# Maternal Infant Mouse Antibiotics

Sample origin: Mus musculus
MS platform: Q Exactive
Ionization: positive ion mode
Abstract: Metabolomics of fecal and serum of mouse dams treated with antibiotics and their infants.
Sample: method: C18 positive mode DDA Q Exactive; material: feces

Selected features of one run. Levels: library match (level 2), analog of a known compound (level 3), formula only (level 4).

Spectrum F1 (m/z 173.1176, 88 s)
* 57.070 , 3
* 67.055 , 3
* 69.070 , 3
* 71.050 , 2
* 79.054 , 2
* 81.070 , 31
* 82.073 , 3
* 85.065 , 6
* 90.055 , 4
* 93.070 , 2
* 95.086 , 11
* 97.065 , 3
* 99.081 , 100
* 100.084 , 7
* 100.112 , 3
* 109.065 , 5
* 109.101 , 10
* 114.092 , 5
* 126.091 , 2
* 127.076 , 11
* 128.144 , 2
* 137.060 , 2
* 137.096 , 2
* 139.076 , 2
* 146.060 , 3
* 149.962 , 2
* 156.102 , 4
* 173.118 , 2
Ion formula C9H17O3+; adduct and structure open.
Annotated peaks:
81.070 = C6H9+ (C3H8O3 lost)
85.065 = C5H9O+ (C4H8O2 lost)
95.086 = C7H11+ (C2H6O3 lost)
99.081 = C6H11O+ (C3H6O2 lost)
109.065 = C7H9O+ (C2H8O2 lost)
109.101 = C8H13+ (CH2O2 + H2O lost)
127.076 = C7H11O2+ (C2H6O lost)
173.118 = precursor

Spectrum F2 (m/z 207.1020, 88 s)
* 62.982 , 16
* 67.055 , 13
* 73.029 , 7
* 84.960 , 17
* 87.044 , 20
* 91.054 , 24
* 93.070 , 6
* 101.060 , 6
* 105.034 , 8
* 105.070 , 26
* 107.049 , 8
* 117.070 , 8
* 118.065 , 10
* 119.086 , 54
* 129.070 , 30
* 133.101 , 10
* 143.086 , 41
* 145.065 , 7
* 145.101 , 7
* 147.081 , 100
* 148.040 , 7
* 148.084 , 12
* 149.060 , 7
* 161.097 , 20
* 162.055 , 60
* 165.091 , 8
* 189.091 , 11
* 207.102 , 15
Ion formula C12H15O3+; adduct and structure open.
Candidates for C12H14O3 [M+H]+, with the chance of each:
CC(=O)C=CC=CC=CC1CCC(=O)O1 (in silico): 0.06
1,5,5a,6,7,8a,9,9a-octahydroazuleno[6,7-b]furan-2,8-dione, O=C1CC2CC3C(=O)CCC3CC=C2O1: 0.06
other: 0.88
Annotated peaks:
67.055 = C5H7+ (C7H8O3 lost)
73.029 = C3H5O2+ (C9H10O lost)
87.044 = C4H7O2+ (C8H8O lost)
91.054 = C7H7+ (C5H8O3 lost)
93.070 = C7H9+ (C5H6O3 lost)
101.060 = C5H9O2+ (C7H6O lost)
105.034 = C7H5O+ (C5H10O2 lost)
105.070 = C8H9+ (C4H6O3 lost)
107.049 = C7H7O+ (C5H8O2 lost)
117.070 = C9H9+ (C3H6O3 lost)
119.086 = C9H11+ (C3H4O3 lost)
129.070 = C10H9+ (C2H6O3 lost)
133.101 = C10H13+ (C2H2O3 lost)
143.086 = C11H11+ (CH2O2 + H2O lost)
145.065 = C10H9O+ (C2H6O2 lost)
145.101 = C11H13+ (CH2O3 lost)
147.081 = C10H11O+ (C2H4O2 lost)
149.060 = C9H9O2+ (C3H6O lost)
161.097 = C11H13O+ (CH2O2 lost)
165.091 = C10H13O2+ (C2H2O lost)
189.091 = C12H13O2+ (H2O lost)
207.102 = precursor

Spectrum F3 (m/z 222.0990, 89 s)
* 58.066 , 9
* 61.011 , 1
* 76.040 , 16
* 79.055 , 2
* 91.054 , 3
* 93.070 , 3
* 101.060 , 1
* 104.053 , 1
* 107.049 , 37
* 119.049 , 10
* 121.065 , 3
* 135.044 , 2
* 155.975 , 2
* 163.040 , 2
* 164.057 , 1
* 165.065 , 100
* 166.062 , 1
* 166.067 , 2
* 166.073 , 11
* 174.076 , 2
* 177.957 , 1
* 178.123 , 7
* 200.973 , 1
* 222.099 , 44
Ion formula C9H12N5O2+; adduct and structure open.
Annotated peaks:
58.066 = C3H8N+ (C6H4N4O2 lost)
76.040 = C2H6NO2+ (C7H6N4 lost)
165.065 = C6H7N5O+•
166.073 = C6H8N5O+ (C3H4O lost)
222.099 = precursor

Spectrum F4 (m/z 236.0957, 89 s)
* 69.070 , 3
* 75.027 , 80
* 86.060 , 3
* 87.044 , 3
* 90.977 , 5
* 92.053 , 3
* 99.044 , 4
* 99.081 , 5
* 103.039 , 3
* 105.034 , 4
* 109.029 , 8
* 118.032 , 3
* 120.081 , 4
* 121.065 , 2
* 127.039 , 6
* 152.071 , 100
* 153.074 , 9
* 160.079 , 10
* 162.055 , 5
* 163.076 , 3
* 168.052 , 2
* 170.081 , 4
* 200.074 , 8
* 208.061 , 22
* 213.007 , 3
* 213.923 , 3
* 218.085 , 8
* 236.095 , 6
C9H18NO4S+; most likely C9H17NO4S as [M+H]+. No structure assigned.
Candidates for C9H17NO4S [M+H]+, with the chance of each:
CSCCNC(=O)CC(C)(O)CC(=O)O (in silico): 0.12
other: 0.88
Annotated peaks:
75.027 = C3H7S+ (C6H11NO4 lost)
99.044 = C5H7O2+ (C4H11NO2S lost)
99.081 = C6H11O+ (C3H7NO3S lost)
109.029 = C6H5O2+ (C3H13NO2S lost)
120.081 = C8H10N+ (CH8O4S lost)
127.039 = C6H7O3+ (C3H11NOS lost)
152.071 = C8H10NO2+ (CH8O2S lost)
160.079 = C7H14NOS+ (C2H4O3 lost)
170.081 = C8H12NO3+ (CH6OS lost)
200.074 = C9H14NO2S+ (2 H2O lost)
218.085 = C9H16NO3S+ (H2O lost)
236.095 = precursor

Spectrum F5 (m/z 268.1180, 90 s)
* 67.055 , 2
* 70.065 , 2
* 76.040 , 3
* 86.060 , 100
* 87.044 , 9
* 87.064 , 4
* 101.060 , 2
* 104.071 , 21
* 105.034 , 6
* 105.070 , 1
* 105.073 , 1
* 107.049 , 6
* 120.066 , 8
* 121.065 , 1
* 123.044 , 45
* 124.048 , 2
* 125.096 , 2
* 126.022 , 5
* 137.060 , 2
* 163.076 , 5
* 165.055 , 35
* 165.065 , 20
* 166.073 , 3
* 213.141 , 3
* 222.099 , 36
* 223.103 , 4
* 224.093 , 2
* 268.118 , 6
C13H18NO5+; most likely C13H17NO5 as [M+H]+. No structure assigned. Class: Carboxylic acids and derivatives.
Candidates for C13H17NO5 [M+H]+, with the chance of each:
O=C(O)CCCNC(=O)CCc1ccc(O)c(O)c1 (in silico): 0.22
other: 0.78
Annotated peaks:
86.060 = C4H8NO+ (C9H10O4 lost)
87.044 = C4H7O2+ (C9H11NO3 lost)
104.071 = C4H10NO2+ (C9H8O3 lost)
105.034 = C7H5O+ (C6H13NO4 lost)
107.049 = C7H7O+ (C6H11NO4 lost)
120.066 = C4H10NO3+ (C9H8O2 lost)
123.044 = C7H7O2+ (C6H11NO3 lost)
163.076 = C10H11O2+ (C3H7NO3 lost)
165.055 = C9H9O3+ (C4H9NO2 lost)
268.118 = precursor

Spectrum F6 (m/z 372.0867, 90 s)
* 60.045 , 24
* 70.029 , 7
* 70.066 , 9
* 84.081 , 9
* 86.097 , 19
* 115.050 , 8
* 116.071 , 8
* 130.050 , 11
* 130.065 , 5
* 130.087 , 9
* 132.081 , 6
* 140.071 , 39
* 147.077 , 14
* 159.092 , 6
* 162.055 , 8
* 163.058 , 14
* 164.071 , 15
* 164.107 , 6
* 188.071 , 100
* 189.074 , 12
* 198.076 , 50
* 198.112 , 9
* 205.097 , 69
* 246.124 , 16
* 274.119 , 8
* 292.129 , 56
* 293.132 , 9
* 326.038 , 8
C14H18N3O7S+; most likely C14H17N3O7S as [M+H]+. No structure assigned. Class: Carboxylic acids and derivatives.
Candidates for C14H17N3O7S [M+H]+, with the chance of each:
NC(COS(=O)(=O)O)C(=O)NC(Cc1c[nH]c2ccccc12)C(=O)O (in silico): 0.21
other: 0.79
Annotated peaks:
60.045 = C2H6NO+
70.029 = C3H4NO+
70.066 = C4H8N+
84.081 = C5H10N+
86.097 = C5H12N+
115.050 = C4H7N2O2+
116.071 = C5H10NO2+
130.050 = C5H8NO3+
130.065 = C9H8N+
130.087 = C6H12NO2+
132.081 = C9H10N+
140.071 = C7H10NO2+
147.077 = C5H11N2O3+
159.092 = C10H11N2+
162.055 = C9H8NO2+
163.058 = C10H11S+
164.071 = C9H10NO2+
164.107 = C10H14NO+
188.071 = C11H10NO2+ (C3H8N2O5S lost)
198.076 = C9H12NO4+ (C5H6N2O3S lost)
198.112 = C10H16NO3+ (C4H2N2O4S lost)
205.097 = C11H13N2O2+ (C3H5NO5S lost)
246.124 = C13H16N3O2+ (CH2O5S lost)
274.119 = C14H16N3O3+ (H2O4S lost)
292.129 = C14H18N3O4+ (SO3 lost)

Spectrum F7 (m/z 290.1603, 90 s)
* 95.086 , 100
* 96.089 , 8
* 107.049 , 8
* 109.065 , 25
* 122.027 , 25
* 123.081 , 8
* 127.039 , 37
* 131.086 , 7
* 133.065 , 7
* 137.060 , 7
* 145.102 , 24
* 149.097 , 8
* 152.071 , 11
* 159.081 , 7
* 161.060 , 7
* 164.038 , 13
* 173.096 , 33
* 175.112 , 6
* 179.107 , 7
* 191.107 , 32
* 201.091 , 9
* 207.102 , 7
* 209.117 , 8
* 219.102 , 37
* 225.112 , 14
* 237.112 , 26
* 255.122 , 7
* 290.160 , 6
C13H24NO6+; most likely C13H20O6 as [M+NH4]+. No structure assigned.
Annotated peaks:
95.086 = C7H11+ (C6H13NO6 lost)
107.049 = C7H7O+ (C6H17NO5 lost)
109.065 = C7H9O+ (C6H15NO5 lost)
123.081 = C8H11O+ (C5H13NO5 lost)
127.039 = C6H7O3+ (C7H17NO3 lost)
131.086 = C10H11+ (C3H13NO6 lost)
133.065 = C9H9O+ (C4H15NO5 lost)
137.060 = C8H9O2+ (C5H15NO4 lost)
145.102 = C11H13+ (C2H11NO6 lost)
149.097 = C10H13O+ (C3H11NO5 lost)
152.071 = C8H10NO2+ (C5H14O4 lost)
159.081 = C11H11O+ (C2H13NO5 lost)
161.060 = C10H9O2+ (C3H15NO4 lost)
173.096 = C12H13O+ (CH11NO5 lost)
175.112 = C12H15O+ (CH9NO5 lost)
179.107 = C11H15O2+ (C2H9NO4 lost)
191.107 = C12H15O2+ (CH9NO4 lost)
201.091 = C13H13O2+ (H11NO4 lost)
207.102 = C12H15O3+ (CH9NO3 lost)
209.117 = C12H17O3+ (CH7NO3 lost)
219.102 = C13H15O3+ (H9NO3 lost)
225.112 = C12H17O4+ (CH7NO2 lost)
237.112 = C13H17O4+ (2 H2O + NH3 lost)
255.122 = C13H19O5+ (H2O + NH3 lost)
290.160 = precursor

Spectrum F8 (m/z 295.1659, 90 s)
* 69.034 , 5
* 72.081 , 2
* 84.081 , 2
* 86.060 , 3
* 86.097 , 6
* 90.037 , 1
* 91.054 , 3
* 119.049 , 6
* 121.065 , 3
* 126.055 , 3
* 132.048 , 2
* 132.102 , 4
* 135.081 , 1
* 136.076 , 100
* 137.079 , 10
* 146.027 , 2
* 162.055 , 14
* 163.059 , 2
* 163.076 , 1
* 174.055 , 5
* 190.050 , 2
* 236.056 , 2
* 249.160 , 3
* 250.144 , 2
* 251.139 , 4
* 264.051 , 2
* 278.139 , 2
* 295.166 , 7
C15H22N2O4, [M+H]+: H-Tyr-Leu-OH or an isomer (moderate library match). CC(C)CC(NC(=O)C(N)Cc1ccc(O)cc1)C(=O)O The spectrum does not separate it from H-Tyr-Ile-OH (CCC(C)C(NC(=O)C(N)Cc1ccc(O)cc1)C(=O)O).
Annotated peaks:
86.097 = C5H12N+
91.054 = C7H7+
119.049 = C8H7O+ (C7H16N2O3 lost)
121.065 = C8H9O+ (C7H14N2O3 lost)
132.102 = C6H14NO2+ (C9H9NO2 lost)
136.076 = C8H10NO+ (C7H13NO3 lost)
249.160 = C14H21N2O2+ (CH2O2 lost)
250.144 = C14H20NO3+ (CH3NO lost)
278.139 = C15H20NO4+ (NH3 lost)
295.166 = precursor

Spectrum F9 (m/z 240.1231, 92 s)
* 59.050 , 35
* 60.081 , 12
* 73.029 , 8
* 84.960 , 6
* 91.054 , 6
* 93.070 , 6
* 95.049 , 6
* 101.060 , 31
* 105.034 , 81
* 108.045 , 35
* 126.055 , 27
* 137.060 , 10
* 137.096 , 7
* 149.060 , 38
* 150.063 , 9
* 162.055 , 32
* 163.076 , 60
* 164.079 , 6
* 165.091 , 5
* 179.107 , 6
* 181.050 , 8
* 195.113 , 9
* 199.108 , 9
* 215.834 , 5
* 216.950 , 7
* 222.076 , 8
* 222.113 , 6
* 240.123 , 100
Best ion formula, uncertain: C12H18NO4+.
Annotated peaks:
59.050 = C3H7O+ (C9H11NO3 lost)
60.081 = C3H10N+ (C9H8O4 lost)
73.029 = C3H5O2+ (C9H13NO2 lost)
91.054 = C7H7+ (C5H11NO4 lost)
93.070 = C7H9+ (C5H9NO4 lost)
95.049 = C6H7O+ (C6H11NO3 lost)
101.060 = C5H9O2+ (C7H9NO2 lost)
105.034 = C7H5O+ (C5H13NO3 lost)
108.045 = C6H6NO+ (C6H12O3 lost)
126.055 = C6H8NO2+ (C6H10O2 lost)
137.060 = C8H9O2+ (C4H9NO2 lost)
137.096 = C9H13O+ (C3H5NO3 lost)
149.060 = C9H9O2+ (C3H9NO2 lost)
162.055 = C9H8NO2+ (C3H10O2 lost)
163.076 = C10H11O2+ (C2H7NO2 lost)
165.091 = C10H13O2+ (C2H5NO2 lost)
179.107 = C11H15O2+ (CH3NO2 lost)
181.050 = C9H9O4+ (C3H9N lost)
222.113 = C12H16NO3+ (H2O lost)
240.123 = precursor

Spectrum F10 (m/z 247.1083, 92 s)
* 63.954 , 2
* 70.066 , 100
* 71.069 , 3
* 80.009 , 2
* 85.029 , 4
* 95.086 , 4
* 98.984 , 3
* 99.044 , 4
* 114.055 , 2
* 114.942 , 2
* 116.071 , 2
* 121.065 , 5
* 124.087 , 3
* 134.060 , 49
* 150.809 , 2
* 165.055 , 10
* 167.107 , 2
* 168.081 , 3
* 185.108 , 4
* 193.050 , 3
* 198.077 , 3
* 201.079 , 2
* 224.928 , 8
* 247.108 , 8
Ion formula C13H15N2O3+; adduct and structure open.
Annotated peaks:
70.066 = C4H8N+ (C9H7NO3 lost)
95.086 = C7H11+ (C6H4N2O3 lost)
121.065 = C8H9O+ (C5H6N2O2 lost)
134.060 = C8H8NO+ (C5H7NO2 lost)
165.055 = C9H9O3+ (C4H6N2 lost)
247.108 = precursor

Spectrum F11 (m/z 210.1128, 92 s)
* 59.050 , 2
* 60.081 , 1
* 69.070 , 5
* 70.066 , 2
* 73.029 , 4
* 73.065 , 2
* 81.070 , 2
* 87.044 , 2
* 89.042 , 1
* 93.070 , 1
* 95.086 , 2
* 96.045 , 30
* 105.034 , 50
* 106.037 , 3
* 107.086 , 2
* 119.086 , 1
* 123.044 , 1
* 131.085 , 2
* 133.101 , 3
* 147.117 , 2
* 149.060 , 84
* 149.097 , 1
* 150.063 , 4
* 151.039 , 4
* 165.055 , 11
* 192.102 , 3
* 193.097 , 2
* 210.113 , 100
Ion formula C11H16NO3+; adduct and structure open.
Candidates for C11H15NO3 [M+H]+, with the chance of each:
N,N-bis(2-hydroxyethyl)benzamide, O=C(c1ccccc1)N(CCO)CCO: 0.22
other: 0.78
Annotated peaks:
69.070 = C5H9+ (C6H7NO3 lost)
73.029 = C3H5O2+ (C8H11NO lost)
96.045 = C5H6NO+ (C6H10O2 lost)
105.034 = C7H5O+ (C4H11NO2 lost)
149.060 = C9H9O2+ (C2H7NO lost)
151.039 = C8H7O3+ (C3H9N lost)
165.055 = C9H9O3+ (C2H7N lost)
192.102 = C11H14NO2+ (H2O lost)
210.113 = precursor

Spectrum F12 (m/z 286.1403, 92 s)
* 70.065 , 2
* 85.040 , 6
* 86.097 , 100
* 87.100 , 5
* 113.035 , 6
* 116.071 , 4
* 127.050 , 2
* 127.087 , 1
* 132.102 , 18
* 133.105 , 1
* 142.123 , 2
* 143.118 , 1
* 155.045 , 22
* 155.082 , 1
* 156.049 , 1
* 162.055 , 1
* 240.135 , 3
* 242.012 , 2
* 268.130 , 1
C12H20N3O5+; most likely C12H19N3O5 as [M+H]+. No structure assigned. Class: Carboxylic acids and derivatives.
Candidates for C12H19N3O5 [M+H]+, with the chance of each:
CC(C)CC(NC(=O)CCC1NC(=O)NC1=O)C(=O)O: 0.26
other: 0.74
Annotated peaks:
85.040 = C3H5N2O+
86.097 = C5H12N+
113.035 = C4H5N2O2+ (C8H15NO3 lost)
116.071 = C5H10NO2+ (C7H10N2O3 lost)
132.102 = C6H14NO2+ (C6H6N2O3 lost)
155.045 = C6H7N2O3+ (C6H13NO2 lost)

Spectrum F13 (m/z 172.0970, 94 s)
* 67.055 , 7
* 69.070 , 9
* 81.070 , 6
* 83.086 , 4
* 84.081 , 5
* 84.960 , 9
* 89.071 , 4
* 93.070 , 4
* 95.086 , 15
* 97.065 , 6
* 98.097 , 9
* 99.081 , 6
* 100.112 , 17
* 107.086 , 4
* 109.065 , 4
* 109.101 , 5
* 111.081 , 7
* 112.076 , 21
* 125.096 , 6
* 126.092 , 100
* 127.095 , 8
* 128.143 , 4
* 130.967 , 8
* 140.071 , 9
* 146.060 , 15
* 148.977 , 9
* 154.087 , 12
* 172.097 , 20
C8H14NO3+; most likely C8H13NO3 as [M+H]+. No structure assigned.
Annotated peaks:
67.055 = C5H7+ (C3H7NO3 lost)
69.070 = C5H9+ (C3H5NO3 lost)
81.070 = C6H9+ (C2H5NO3 lost)
84.081 = C5H10N+ (C3H4O3 lost)
95.086 = C7H11+ (CH3NO3 lost)
97.065 = C6H9O+ (C2H5NO2 lost)
98.097 = C6H12N+ (C2H2O3 lost)
99.081 = C6H11O+ (C2H3NO2 lost)
100.112 = C6H14N+ (C2O3 lost)
111.081 = C7H11O+ (CH3NO2 lost)
112.076 = C6H10NO+ (C2H4O2 lost)
126.092 = C7H12NO+ (CH2O2 lost)
140.071 = C7H10NO2+ (CH4O lost)
154.087 = C8H12NO2+ (H2O lost)
172.097 = precursor

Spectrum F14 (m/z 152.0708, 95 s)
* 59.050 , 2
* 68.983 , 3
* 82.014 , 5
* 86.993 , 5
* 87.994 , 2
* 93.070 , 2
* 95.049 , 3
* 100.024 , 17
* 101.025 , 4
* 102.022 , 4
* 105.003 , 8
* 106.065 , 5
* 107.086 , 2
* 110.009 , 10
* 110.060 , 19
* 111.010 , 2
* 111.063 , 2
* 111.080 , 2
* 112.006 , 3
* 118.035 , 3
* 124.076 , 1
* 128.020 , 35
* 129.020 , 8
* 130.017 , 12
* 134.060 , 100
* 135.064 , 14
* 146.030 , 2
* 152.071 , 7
Ion formula C8H10NO2+; adduct and structure open.
Annotated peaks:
106.065 = C7H8N+ (CH2O2 lost)
110.060 = C6H8NO+ (C2H2O lost)
134.060 = C8H8NO+ (H2O lost)
152.071 = precursor

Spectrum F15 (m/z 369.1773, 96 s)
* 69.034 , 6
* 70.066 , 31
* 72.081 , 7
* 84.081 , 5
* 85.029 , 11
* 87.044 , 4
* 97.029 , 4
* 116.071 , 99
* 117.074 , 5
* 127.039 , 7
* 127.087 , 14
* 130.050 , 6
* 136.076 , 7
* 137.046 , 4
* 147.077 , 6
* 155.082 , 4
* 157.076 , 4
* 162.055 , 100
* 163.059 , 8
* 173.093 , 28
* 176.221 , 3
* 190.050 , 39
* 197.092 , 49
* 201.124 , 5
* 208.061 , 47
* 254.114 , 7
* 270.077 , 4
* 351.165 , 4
Best ion formula, uncertain: C16H25N4O6+.
Annotated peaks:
69.034 = C4H5O+
70.066 = C4H8N+
72.081 = C4H10N+
84.081 = C5H10N+
85.029 = C4H5O2+
116.071 = C5H10NO2+
127.039 = C6H7O3+
127.087 = C6H11N2O+
130.050 = C5H8NO3+
136.076 = C8H10NO+
147.077 = C5H11N2O3+
155.082 = C7H11N2O2+
162.055 = C9H8NO2+
173.093 = C7H13N2O3+ (C9H12N2O3 lost)
190.050 = C10H8NO3+ (C6H17N3O3 lost)
197.092 = C9H13N2O3+ (C7H12N2O3 lost)
201.124 = C9H17N2O3+ (C7H8N2O3 lost)
208.061 = C10H10NO4+ (C6H15N3O2 lost)
254.114 = C11H16N3O4+ (C5H9NO2 lost)

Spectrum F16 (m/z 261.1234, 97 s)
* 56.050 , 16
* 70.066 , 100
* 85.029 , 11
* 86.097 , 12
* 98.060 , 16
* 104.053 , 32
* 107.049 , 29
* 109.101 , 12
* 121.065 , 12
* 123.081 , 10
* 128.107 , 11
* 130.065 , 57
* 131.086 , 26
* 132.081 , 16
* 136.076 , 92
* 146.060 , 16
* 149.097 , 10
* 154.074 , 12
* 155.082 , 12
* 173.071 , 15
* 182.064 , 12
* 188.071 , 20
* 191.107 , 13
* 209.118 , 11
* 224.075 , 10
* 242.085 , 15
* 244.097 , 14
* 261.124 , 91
Ion formula C14H17N2O3+; adduct and structure open. Class: Carboxylic acids and derivatives.
Annotated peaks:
56.050 = C3H6N+
70.066 = C4H8N+ (C10H9NO3 lost)
85.029 = C4H5O2+ (C10H12N2O lost)
86.097 = C5H12N+ (C9H5NO3 lost)
98.060 = C5H8NO+ (C9H9NO2 lost)
107.049 = C7H7O+ (C7H10N2O2 lost)
109.101 = C8H13+ (C6H4N2O3 lost)
121.065 = C8H9O+ (C6H8N2O2 lost)
123.081 = C8H11O+ (C6H6N2O2 lost)
130.065 = C9H8N+ (C5H9NO3 lost)
131.086 = C10H11+ (C4H6N2O3 lost)
132.081 = C9H10N+ (C5H7NO3 lost)
136.076 = C8H10NO+ (C6H7NO2 lost)
146.060 = C9H8NO+ (C5H9NO2 lost)
149.097 = C10H13O+ (C4H4N2O2 lost)
154.074 = C7H10N2O2+•
155.082 = C7H11N2O2+ (C7H6O lost)
173.071 = C10H9N2O+ (C4H8O2 lost)
188.071 = C11H10NO2+ (C3H7NO lost)
191.107 = C12H15O2+ (C2H2N2O lost)
244.097 = C14H14NO3+ (NH3 lost)
261.124 = precursor

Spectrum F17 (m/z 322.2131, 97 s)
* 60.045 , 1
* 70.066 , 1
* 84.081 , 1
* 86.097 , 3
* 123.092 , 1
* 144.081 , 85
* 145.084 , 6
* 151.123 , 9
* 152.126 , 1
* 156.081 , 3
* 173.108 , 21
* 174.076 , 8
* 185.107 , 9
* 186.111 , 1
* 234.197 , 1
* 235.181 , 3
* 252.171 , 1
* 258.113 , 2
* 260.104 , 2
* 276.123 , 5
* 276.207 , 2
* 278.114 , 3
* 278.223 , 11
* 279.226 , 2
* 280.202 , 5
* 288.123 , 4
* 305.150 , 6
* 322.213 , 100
Best ion formula, uncertain: C17H28N3O3+.
Annotated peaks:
144.081 = C10H10N+ (C7H18N2O3 lost)
151.123 = C9H15N2+ (C8H13NO3 lost)
173.108 = C11H13N2+ (C6H15NO3 lost)
235.181 = C14H23N2O+ (C3H5NO2 lost)
278.223 = C16H28N3O+ (CO2 lost)
280.202 = C15H26N3O2+ (C2H2O lost)
322.213 = precursor

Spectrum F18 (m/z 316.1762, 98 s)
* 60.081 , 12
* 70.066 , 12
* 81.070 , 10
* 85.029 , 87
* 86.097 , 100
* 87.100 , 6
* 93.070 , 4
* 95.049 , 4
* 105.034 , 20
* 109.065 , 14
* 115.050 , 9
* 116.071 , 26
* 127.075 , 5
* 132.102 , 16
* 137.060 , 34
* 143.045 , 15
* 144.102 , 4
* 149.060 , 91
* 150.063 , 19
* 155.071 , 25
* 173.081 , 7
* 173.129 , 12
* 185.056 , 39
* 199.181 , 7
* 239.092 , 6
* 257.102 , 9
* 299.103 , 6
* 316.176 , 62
CAR 8:2;O2, C15H25NO6, [M+H]+; acylcarnitine by its class-specific fragments. The places of the oxygens and of any double bond are not determined.
Annotated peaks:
60.081 = C3H10N+
70.066 = C4H8N+
81.070 = C6H9+
85.029 = C4H5O2+
86.097 = C5H12N+
93.070 = C7H9+
105.034 = C7H5O+
109.065 = C7H9O+
116.071 = C5H10NO2+
127.075 = C7H11O2+ (C8H15NO4 lost)
132.102 = C6H14NO2+ (C9H12O4 lost)
137.060 = C8H9O2+ (C7H17NO4 lost)
144.102 = C7H14NO2+ (C8H12O4 lost)
149.060 = C9H9O2+ (C6H17NO4 lost)
155.071 = C8H11O3+ (C7H15NO3 lost)
173.081 = C8H13O4+ (C7H13NO2 lost)
239.092 = C12H15O5+ (C3H11NO lost)
257.102 = C12H17O6+ (C3H9N lost)
316.176 = precursor

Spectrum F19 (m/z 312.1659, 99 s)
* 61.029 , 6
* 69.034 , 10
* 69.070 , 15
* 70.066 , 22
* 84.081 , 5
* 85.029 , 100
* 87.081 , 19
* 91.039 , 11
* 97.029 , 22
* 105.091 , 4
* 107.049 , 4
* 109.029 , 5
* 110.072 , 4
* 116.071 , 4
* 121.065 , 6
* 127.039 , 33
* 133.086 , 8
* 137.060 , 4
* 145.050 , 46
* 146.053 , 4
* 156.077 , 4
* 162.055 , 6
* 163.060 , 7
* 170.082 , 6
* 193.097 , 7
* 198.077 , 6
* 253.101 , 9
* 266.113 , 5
Ion formula C12H26NO8+; adduct and structure open.
Annotated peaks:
61.029 = C2H5O2+
69.034 = C4H5O+
69.070 = C5H9+
85.029 = C4H5O2+
87.081 = C5H11O+
91.039 = C3H7O3+
97.029 = C5H5O2+
105.091 = C5H13O2+
109.029 = C6H5O2+
121.065 = C8H9O+ (C4H17NO7 lost)
127.039 = C6H7O3+ (C6H19NO5 lost)
133.086 = C6H13O3+ (C6H13NO5 lost)
137.060 = C8H9O2+ (C4H17NO6 lost)
145.050 = C6H9O4+ (C6H17NO4 lost)
162.055 = C9H8NO2+ (C3H18O6 lost)
163.060 = C6H11O5+ (C6H15NO3 lost)
170.082 = C8H12NO3+ (C4H14O5 lost)
198.077 = C9H12NO4+ (C3H14O4 lost)

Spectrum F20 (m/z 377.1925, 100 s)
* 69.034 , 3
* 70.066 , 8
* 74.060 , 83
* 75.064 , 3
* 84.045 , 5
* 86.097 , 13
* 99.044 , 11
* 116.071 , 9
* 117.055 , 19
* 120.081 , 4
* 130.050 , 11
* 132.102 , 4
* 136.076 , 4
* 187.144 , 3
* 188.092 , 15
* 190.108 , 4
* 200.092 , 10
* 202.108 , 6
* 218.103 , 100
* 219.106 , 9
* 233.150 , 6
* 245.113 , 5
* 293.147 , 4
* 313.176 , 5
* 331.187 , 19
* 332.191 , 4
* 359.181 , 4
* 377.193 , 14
C16H29N2O8+; most likely C16H28N2O8 as [M+H]+. No structure assigned.
Annotated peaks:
70.066 = C4H8N+
74.060 = C3H8NO+
84.045 = C4H6NO+
86.097 = C5H12N+
99.044 = C5H7O2+
116.071 = C5H10NO2+
117.055 = C5H9O3+
130.050 = C5H8NO3+
132.102 = C6H14NO2+
188.092 = C8H14NO4+ (C8H15NO4 lost)
200.092 = C9H14NO4+ (C7H15NO4 lost)
202.108 = C9H16NO4+ (C7H13NO4 lost)
218.103 = C9H16NO5+ (C7H13NO3 lost)
233.150 = C10H21N2O4+ (C6H8O4 lost)
245.113 = C10H17N2O5+ (C6H12O3 lost)
313.176 = C15H25N2O5+ (CH2O2 + H2O lost)
331.187 = C15H27N2O6+ (CH2O2 lost)
359.181 = C16H27N2O7+ (H2O lost)
377.193 = precursor
